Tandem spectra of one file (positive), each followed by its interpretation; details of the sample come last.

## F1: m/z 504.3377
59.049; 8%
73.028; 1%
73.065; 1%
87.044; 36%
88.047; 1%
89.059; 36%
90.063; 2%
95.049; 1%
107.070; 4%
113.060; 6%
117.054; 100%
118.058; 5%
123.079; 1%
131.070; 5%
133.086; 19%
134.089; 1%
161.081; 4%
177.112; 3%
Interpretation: Likely formula C22H46O11 ([M+NH4]+, ion C22H50NO11+). Likely class: Organooxygen compounds. Confidence 0.94. It comes off at 438 s.
Assigned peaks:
161.081 C7H13O4+
133.086 C6H13O3+
131.070 C6H11O3+
117.054 C5H9O3+
113.060 C6H9O2+
89.059 C4H9O2+
87.044 C4H7O2+
59.049 C3H7O+
Structure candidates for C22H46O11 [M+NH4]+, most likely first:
CC(O)COC(C)COCCOCCOCCOCCOCCOCCOCCOCCO (in silico) 9%
CC(CO)OCC(C)OCCOCCOCCOCCOCCOCCOCCOCCO (in silico) 5%
not listed 86%

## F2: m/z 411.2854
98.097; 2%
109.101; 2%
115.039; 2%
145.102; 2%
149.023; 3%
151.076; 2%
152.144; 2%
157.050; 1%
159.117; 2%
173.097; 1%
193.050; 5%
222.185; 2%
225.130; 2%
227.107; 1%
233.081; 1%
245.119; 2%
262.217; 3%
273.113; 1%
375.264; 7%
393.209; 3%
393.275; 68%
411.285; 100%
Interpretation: Likely formula C22H38N2O5 ([M+H]+, ion C22H39N2O5+). Confidence 0.90. It comes off at 546 s.
Assigned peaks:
411.285 precursor
393.275 C22H37N2O4+ loss of H2O
375.264 C22H35N2O3+ loss of 2 H2O
262.217 C17H28NO+ loss of C5H11NO4
193.050 C10H9O4+
149.023 C8H5O3+

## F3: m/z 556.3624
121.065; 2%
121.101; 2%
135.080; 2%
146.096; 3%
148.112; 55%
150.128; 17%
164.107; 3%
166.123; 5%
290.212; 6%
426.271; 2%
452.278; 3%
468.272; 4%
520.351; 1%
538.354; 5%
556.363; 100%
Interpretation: Formula only (level 4): ion C33H50NO6+; adduct uncertain. It comes off at 583 s.
Assigned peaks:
556.363 precursor
538.354 C33H48NO5+ loss of H2O
452.278 C28H38NO4+ loss of C5H12O2
290.212 C18H28NO2+
166.123 C10H16NO+
164.107 C10H14NO+
150.128 C10H16N+
148.112 C10H14N+
146.096 C10H12N+
135.080 C9H11O+

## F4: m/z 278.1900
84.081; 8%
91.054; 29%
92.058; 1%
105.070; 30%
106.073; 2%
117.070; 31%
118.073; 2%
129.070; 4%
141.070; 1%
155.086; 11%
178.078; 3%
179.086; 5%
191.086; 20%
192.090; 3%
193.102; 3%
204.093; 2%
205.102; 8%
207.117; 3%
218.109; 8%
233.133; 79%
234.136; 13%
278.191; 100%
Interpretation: Composition C20H24N+; not identified further. Confidence 1.00. It comes off at 616 s.
Assigned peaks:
278.191 precursor
233.133 C18H17+ loss of C2H7N
205.102 C16H13+ loss of C4H11N
191.086 C15H11+ loss of C5H13N
179.086 C14H11+ loss of C6H13N
155.086 C12H11+ loss of C8H13N
129.070 C10H9+ loss of C10H15N
117.070 C9H9+ loss of C11H15N
105.070 C8H9+ loss of C12H15N
91.054 C7H7+ loss of C13H17N
84.081 C5H10N+ loss of C15H14

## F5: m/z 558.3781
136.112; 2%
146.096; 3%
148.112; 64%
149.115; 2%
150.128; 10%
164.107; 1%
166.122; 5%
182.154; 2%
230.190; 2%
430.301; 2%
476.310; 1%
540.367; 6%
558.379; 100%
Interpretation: Precursor ion composition C33H52NO6+; no structure assigned. It comes off at 616 s.
Assigned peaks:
558.379 precursor
540.367 C33H50NO5+ loss of H2O
166.122 C10H16NO+
150.128 C10H16N+
148.112 C10H14N+
146.096 C10H12N+

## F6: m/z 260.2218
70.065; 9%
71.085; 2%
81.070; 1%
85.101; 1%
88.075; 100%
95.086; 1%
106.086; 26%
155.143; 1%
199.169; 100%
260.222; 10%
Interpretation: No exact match. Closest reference: Lauryl diethanolamide, CCCCCCCCCCCC(=O)N(CCO)CCO ([M+H]+ 288.2533), shifted by -28.0313 (-C2H4). Formula C14H29NO3, [M+H]+. Likely change: C2H4 fewer (chain two carbons shorter). The link is tentative. It comes off at 646 s.
Assigned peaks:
260.222 precursor
199.169 C12H23O2+ loss of C2H7NO
155.143 C10H19O+ loss of C4H11NO2
106.086 C4H12NO2+ loss of C10H18O
95.086 C7H11+ loss of C7H19NO3
88.075 C4H10NO+ loss of C10H20O2
85.101 C6H13+ loss of C8H17NO3
81.070 C6H9+ loss of C8H21NO3
71.085 C5H11+ loss of C9H19NO3
70.065 C4H8N+ loss of C10H22O3

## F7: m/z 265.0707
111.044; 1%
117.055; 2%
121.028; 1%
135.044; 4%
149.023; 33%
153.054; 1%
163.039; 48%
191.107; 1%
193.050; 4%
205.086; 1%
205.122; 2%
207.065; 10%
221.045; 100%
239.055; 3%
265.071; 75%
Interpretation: Composition C13H13O6+; not identified further. Confidence 0.91. It comes off at 769 s.
Assigned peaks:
265.071 precursor
221.045 C11H9O5+ loss of C2H4O
207.065 C11H11O4+ loss of C2H2O2
193.050 C10H9O4+ loss of C3H4O2
163.039 C9H7O3+ loss of C4H6O3
149.023 C8H5O3+ loss of C5H8O3

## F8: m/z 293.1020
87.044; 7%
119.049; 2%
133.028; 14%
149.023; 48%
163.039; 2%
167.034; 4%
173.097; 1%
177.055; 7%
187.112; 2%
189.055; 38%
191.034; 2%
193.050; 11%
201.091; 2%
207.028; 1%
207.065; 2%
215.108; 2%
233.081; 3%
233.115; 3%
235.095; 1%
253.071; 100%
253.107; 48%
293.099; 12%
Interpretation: Composition C15H17O6+; not identified further. Confidence 0.98. It comes off at 774 s.
Assigned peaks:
293.099 precursor
253.071 C12H13O6+ loss of C3H4
193.050 C10H9O4+ loss of C5H8O2
189.055 C11H9O3+ loss of C4H8O3
177.055 C10H9O3+ loss of C5H8O3
149.023 C8H5O3+ loss of C7H12O3
133.028 C8H5O2+ loss of C7H12O4
87.044 C4H7O2+

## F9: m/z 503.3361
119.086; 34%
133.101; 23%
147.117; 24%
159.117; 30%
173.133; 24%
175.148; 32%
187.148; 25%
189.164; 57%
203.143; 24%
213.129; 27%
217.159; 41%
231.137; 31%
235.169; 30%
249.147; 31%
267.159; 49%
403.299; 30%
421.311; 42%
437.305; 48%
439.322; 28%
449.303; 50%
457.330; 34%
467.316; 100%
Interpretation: Composition C30H47O6+; not identified further. Confidence 1.00. It comes off at 797 s.
Assigned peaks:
467.316 C30H43O4+ loss of 2 H2O
457.330 C29H45O4+ loss of CH2O2
449.303 C30H41O3+ loss of 3 H2O
437.305 C29H41O3+ loss of CH6O3
403.299 C29H39O+ loss of CH8O5
267.159 C15H23O4+
235.169 C15H23O2+
231.137 C15H19O2+
217.159 C15H21O+
203.143 C14H19O+
189.164 C14H21+
187.148 C14H19+
175.148 C13H19+
173.133 C13H17+
159.117 C12H15+
147.117 C11H15+
133.101 C10H13+
119.086 C9H11+

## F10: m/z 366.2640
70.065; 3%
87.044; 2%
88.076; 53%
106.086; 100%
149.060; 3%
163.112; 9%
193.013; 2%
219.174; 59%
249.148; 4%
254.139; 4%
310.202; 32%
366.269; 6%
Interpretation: Composition C21H36NO4+; not identified further. Likely class: Benzene and substituted derivatives. Confidence 1.00. It comes off at 855 s.
Assigned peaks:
310.202 C17H28NO4+ loss of C4H8
254.139 C13H20NO4+ loss of C8H16
249.148 C15H21O3+ loss of C6H15NO
219.174 C15H23O+ loss of C6H13NO3
163.112 C11H15O+
106.086 C4H12NO2+
88.076 C4H10NO+

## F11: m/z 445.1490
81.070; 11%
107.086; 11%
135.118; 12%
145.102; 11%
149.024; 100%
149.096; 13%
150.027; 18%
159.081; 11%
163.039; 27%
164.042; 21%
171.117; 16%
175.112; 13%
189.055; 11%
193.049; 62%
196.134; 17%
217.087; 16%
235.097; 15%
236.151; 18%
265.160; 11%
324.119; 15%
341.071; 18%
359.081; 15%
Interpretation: Likely formula C23H24O9 ([M+H]+, ion C23H25O9+). Confidence 0.93. It comes off at 889 s.
Assigned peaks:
324.119 C16H20O7+•
235.097 C13H15O4+
193.049 C10H9O4+
189.055 C11H9O3+
175.112 C12H15O+
171.117 C13H15+
163.039 C9H7O3+
159.081 C11H11O+
149.096 C10H13O+
149.024 C8H5O3+
145.102 C11H13+
107.086 C8H11+
81.070 C6H9+

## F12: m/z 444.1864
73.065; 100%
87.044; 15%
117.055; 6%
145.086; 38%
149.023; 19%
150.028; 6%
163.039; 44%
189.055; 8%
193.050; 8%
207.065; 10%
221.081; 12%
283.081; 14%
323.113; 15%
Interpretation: Likely formula C20H26O10 ([M+NH4]+, ion C20H30NO10+). Confidence 0.98. It comes off at 918 s.
Assigned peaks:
323.113 C16H19O7+ loss of C4H11NO3
283.081 C13H15O7+ loss of C7H15NO3
221.081 C12H13O4+
207.065 C11H11O4+
193.050 C10H9O4+
189.055 C11H9O3+
163.039 C9H7O3+
149.023 C8H5O3+
145.086 C7H13O3+
117.055 C5H9O3+
87.044 C4H7O2+
73.065 C4H9O+

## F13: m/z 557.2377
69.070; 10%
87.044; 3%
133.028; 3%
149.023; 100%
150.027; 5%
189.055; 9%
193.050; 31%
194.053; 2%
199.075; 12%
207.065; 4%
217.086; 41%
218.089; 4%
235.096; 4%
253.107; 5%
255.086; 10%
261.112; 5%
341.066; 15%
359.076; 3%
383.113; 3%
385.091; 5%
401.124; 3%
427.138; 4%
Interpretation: Ion formula probably C30H37O10+. Confidence 0.57. It comes off at 1046 s.
Assigned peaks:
385.091 C20H17O8+ loss of C10H20O2
341.066 C18H13O7+
261.112 C15H17O4+
255.086 C12H15O6+
253.107 C13H17O5+
217.086 C13H13O3+
199.075 C13H11O2+
193.050 C10H9O4+
189.055 C11H9O3+
149.023 C8H5O3+
69.070 C5H9+

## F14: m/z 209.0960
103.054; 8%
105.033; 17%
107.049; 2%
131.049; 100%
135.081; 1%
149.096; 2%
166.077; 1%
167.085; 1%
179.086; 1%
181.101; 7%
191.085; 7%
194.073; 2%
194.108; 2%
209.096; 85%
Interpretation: [M+H]+, C15H12O, O=C(C=Cc1ccccc1)c1ccccc1, Chalcone [level 2]. It comes off at 1053 s.
Assigned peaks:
209.096 precursor
191.085 C15H11+ loss of H2O
181.101 C14H13+ loss of CO
131.049 C9H7O+ loss of C6H6
105.033 C7H5O+ benzoyl
103.054 C8H7+ loss of C7H6O

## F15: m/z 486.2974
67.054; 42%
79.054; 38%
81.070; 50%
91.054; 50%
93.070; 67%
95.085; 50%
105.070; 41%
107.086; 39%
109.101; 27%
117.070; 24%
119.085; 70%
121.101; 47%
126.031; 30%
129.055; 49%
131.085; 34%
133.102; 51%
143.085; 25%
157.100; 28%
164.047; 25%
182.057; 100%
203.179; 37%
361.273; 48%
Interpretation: Likely formula C25H44NO6P ([M+H]+, ion C25H45NO6P+). Confidence 0.92. It comes off at 1054 s.
Assigned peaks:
361.273 C23H37O3+ loss of C2H8NO3P
203.179 C15H23+
182.057 C5H13NO4P+
164.047 C5H11NO3P+
157.100 C12H13+
143.085 C11H11+
133.102 C10H13+
131.085 C10H11+
129.055 C6H9O3+
126.031 C2H9NO3P+
121.101 C9H13+
119.085 C9H11+
117.070 C9H9+
109.101 C8H13+
107.086 C8H11+
105.070 C8H9+
95.085 C7H11+
93.070 C7H9+
91.054 C7H7+
81.070 C6H9+
79.054 C6H7+
67.054 C5H7+

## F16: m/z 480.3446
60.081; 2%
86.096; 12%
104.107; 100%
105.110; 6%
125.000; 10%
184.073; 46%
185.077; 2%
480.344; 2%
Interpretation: Composition C24H51NO6P+; not identified further. Confidence 1.00. It comes off at 1058 s.
Assigned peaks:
480.344 precursor
184.073 C5H15NO4P+
125.000 C2H6O4P+
104.107 C5H14NO+
86.096 C5H12N+

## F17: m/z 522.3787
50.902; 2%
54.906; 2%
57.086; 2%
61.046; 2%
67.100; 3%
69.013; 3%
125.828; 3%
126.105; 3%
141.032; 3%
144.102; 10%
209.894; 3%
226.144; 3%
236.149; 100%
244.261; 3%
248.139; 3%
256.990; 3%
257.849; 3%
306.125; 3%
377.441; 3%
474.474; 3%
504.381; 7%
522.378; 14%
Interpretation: Lipid: LDGTS 20:4 (C30H51NO6, [M+H]+). The chain is known only by its carbons and double bonds. It comes off at 1091 s.
Assigned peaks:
522.378 precursor
236.149 C10H22NO5+
144.102 C7H14NO2+

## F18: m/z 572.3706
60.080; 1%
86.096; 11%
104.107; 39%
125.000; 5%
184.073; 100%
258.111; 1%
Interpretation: Level 3: LPC 22:4 | C30H54NO7P | [M+H]+. It comes off at 1123 s.
Assigned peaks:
184.073 C5H15NO4P+
125.000 C2H6O4P+
104.107 C5H14NO+
86.096 C5H12N+

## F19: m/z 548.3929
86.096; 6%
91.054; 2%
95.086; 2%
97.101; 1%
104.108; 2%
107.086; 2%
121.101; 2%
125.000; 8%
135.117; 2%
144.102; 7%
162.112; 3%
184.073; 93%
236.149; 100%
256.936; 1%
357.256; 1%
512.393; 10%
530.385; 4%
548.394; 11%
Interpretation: LDGTS 22:5, C32H53NO6, [M+H]+; lyso-DGTS or lyso-DGTA betaine lipid by its class-specific fragments. The chain is known only by its carbons and double bonds. It comes off at 1124 s.
Assigned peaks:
548.394 precursor
236.149 C10H22NO5+
144.102 C7H14NO2+

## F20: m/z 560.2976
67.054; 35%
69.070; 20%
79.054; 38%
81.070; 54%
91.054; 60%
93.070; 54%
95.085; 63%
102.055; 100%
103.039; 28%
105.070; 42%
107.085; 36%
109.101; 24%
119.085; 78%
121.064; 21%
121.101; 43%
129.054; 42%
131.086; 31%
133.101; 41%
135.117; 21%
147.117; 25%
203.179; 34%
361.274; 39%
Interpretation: Likely formula C27H46NO9P ([M+H]+, ion C27H47NO9P+). Confidence 0.91. It comes off at 1160 s.
Assigned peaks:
361.274 C23H37O3+ loss of C4H10NO6P
203.179 C15H23+
147.117 C11H15+
135.117 C10H15+
133.101 C10H13+
131.086 C10H11+
129.054 C6H9O3+
121.101 C9H13+
121.064 C8H9O+
119.085 C9H11+
109.101 C8H13+
107.085 C8H11+
105.070 C8H9+
103.039 C4H7O3+
102.055 C4H8NO2+
95.085 C7H11+
93.070 C7H9+
91.054 C7H7+
81.070 C6H9+
79.054 C6H7+
69.070 C5H9+
67.054 C5H7+

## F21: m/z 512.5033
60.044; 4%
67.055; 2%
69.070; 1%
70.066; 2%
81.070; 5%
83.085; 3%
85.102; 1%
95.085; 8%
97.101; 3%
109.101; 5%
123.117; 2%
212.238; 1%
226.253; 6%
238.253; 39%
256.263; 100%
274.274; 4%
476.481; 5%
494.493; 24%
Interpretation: Likely formula C32H65NO3 ([M+H]+, ion C32H66NO3+). Likely class: Sphingolipids. Confidence 0.91. It comes off at 1323 s.
Assigned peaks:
494.493 C32H64NO2+ loss of H2O
476.481 C32H62NO+ loss of 2 H2O
274.274 C16H36NO2+
256.263 C16H34NO+
238.253 C16H32N+
226.253 C15H32N+
109.101 C8H13+
95.085 C7H11+
81.070 C6H9+
60.044 C2H6NO+

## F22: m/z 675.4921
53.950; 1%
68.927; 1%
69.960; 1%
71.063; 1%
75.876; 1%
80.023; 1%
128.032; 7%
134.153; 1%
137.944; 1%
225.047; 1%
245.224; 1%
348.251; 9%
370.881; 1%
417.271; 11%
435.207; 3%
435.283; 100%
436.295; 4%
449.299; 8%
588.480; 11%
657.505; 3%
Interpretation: Likely formula C37H68N2O7 ([M+Na]+, ion C37H68N2NaO7+). Confidence 0.94. It comes off at 1391 s.
Assigned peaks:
449.299 C23H42N2NaO5+
435.283 C22H40N2NaO5+
417.271 C22H38N2NaO4+
348.251 C19H35NNaO3+
128.032 C3H7NNaO3+
Structure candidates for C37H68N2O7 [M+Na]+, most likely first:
CC(C)CCCCCCCC=CCCC(=O)OC(CCCCCCCCCCCC(C)C)CC(=O)NCC(=O)NC(CO)C(=O)O 48%
CCCCCC=CCCCCCCCC(=O)OC(CCCCCCCC)CCCCCCCC(=O)NCC(=O)NC(CO)C(=O)O 14%
CCCCCC=CCCCCCCCC(=O)OC(CCCCCCC)CCCCCCCCC(=O)NCC(=O)NC(CO)C(=O)O (in silico) 4%
not listed 34%

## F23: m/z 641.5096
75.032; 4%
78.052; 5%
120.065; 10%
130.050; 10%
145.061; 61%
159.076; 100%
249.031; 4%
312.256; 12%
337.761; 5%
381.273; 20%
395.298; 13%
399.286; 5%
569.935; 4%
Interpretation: Likely formula C36H68N2O7 ([M+H]+, ion C36H69N2O7+). Confidence 0.92. It comes off at 1396 s.
Assigned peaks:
399.286 C21H39N2O5+
312.256 C21H32N2+•
159.076 C6H11N2O3+
145.061 C5H9N2O3+
130.050 C5H8NO3+
120.065 C4H10NO3+
Structure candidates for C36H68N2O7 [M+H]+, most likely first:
CC(C)CCCCCCCCCCCC(=O)OC(CCCCCCCCCCC(C)C)CC(=O)NCC(=O)NC(CO)C(=O)O 12%
Topostin D (D640), CCCCCCCCCCCCCC(CC(=O)NCC(=O)NC(CO)C(=O)O)OC(=O)CCCCCCCCCCCC(C)C 5%
not listed 83%

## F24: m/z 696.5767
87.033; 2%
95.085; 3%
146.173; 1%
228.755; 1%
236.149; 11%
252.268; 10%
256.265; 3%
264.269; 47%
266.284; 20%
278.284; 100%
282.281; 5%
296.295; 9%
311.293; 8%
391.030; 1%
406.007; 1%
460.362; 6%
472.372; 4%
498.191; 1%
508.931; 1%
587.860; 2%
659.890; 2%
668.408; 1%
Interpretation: Likely formula C41H79NO8 ([M+H-H2O]+, ion C41H78NO7+). Confidence 0.96. It comes off at 1409 s.
Assigned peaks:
460.362 C25H50NO6+
311.293 C20H39O2+
296.295 C19H38NO+
278.284 C19H36N+
266.284 C18H36N+
264.269 C18H34N+
252.268 C17H34N+
236.149 C10H22NO5+

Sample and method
Source given for the study: environmental samples
Mass spectrometer: Q Exactive
Preparation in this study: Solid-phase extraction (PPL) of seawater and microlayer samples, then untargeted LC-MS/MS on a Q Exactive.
Extract: solid-phase extraction (PPL)
Material: total organic matter
Setting: seaspray mesocosm
Project: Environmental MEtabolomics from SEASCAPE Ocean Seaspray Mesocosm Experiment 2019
